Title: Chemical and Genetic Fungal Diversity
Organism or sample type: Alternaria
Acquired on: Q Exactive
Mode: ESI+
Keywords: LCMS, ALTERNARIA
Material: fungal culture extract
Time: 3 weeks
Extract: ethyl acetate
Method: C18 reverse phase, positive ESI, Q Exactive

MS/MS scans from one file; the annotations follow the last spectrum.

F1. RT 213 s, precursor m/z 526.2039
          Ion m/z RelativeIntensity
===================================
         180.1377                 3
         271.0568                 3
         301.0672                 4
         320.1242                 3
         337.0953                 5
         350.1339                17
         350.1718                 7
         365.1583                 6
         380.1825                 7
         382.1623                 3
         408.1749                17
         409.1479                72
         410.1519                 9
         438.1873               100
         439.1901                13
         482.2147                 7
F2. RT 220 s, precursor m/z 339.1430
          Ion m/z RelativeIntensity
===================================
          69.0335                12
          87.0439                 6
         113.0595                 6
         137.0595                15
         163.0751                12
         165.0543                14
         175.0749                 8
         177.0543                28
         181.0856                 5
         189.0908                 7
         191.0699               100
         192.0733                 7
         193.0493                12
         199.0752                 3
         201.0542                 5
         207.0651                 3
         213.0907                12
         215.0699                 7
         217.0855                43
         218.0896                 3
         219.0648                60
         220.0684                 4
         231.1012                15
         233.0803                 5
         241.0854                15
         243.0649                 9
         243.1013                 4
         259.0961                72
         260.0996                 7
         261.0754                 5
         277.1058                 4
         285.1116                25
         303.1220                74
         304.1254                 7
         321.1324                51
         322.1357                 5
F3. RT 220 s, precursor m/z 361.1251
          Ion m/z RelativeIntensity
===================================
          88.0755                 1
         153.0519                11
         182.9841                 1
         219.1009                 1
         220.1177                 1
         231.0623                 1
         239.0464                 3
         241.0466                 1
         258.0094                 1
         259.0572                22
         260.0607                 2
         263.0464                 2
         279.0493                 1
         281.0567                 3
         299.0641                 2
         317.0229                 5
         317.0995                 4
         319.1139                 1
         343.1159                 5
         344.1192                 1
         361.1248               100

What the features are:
F1 (526.2039): No annotation.
F2 (339.1430): Likely formula C17H22O7 ([M+H]+, ion C17H23O7+). Confidence 0.99.
Annotated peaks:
m/z 69.0335 C4H5O+
m/z 87.0439 C4H7O2+
m/z 113.0595 C6H9O2+
m/z 137.0595 C8H9O2+
m/z 163.0751 C10H11O2+
m/z 165.0543 C9H9O3+
m/z 175.0749 C11H11O2+
m/z 177.0543 C10H9O3+
m/z 181.0856 C10H13O3+
m/z 189.0908 C12H13O2+
m/z 191.0699 C11H11O3+
m/z 193.0493 C10H9O4+
m/z 213.0907 C14H13O2+
m/z 217.0855 C13H13O3+
m/z 219.0648 C12H11O4+
m/z 231.1012 C14H15O3+
m/z 233.0803 C13H13O4+
m/z 241.0854 C15H13O3+ loss of C2H10O4
m/z 243.0649 C14H11O4+ loss of C3H12O3
m/z 259.0961 C15H15O4+ loss of C2H8O3
m/z 261.0754 C14H13O5+ loss of C3H10O2
m/z 285.1116 C17H17O4+ loss of 3 H2O
m/z 303.1220 C17H19O5+ loss of 2 H2O
m/z 321.1324 C17H21O6+ loss of H2O
F3 (361.1251): Likely formula C17H22O7 ([M+Na]+, ion C17H22NaO7+).
Annotated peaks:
m/z 153.0519 C6H10NaO3+
m/z 231.0623 C11H12NaO4+
m/z 259.0572 C12H12NaO5+
m/z 317.0995 C15H18NaO6+ loss of C2H4O
m/z 343.1159 C17H20NaO6+ loss of H2O
m/z 361.1248 precursor
